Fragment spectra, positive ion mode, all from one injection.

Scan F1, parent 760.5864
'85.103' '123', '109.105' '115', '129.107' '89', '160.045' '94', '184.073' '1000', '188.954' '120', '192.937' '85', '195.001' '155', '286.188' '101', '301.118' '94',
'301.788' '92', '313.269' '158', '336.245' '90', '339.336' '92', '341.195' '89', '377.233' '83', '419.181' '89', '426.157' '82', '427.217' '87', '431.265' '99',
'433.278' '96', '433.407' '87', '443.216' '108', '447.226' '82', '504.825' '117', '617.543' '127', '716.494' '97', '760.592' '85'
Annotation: Lipid: PC 34:1 (C42H82NO8P, [M+H]+). Eluted at 504 s.
Assigned peaks: m/z 184.073 C5H15NO4P+ | m/z 301.118 C14H22O5P+

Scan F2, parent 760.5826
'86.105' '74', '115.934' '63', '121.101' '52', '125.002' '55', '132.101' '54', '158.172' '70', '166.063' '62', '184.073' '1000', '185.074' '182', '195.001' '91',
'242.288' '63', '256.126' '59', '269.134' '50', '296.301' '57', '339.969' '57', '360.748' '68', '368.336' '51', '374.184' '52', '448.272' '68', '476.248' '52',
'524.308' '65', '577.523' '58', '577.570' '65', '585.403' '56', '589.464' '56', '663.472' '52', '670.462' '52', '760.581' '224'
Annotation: Fragments are those of a phosphatidylcholine. Mass fits PC 34:1, C42H82NO8P, as [M+H]+. Eluted at 547 s.
Assigned peaks: m/z 121.101 C9H13+ | m/z 132.101 C6H14NO2+ | m/z 184.073 C5H15NO4P+ | m/z 269.134 C21H17+ | m/z 760.581 C42H83NO8P+ (precursor)

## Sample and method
Sample origin: Pseudomonas aeruginosa
Acquired on: maXis
Preparation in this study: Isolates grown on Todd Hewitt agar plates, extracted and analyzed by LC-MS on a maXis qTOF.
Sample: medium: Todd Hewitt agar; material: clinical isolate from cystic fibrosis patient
Dataset: CF Strains Todd Hewitt Agar
Keywords: Cystic fibrosis, bacterial isolates
MassIVE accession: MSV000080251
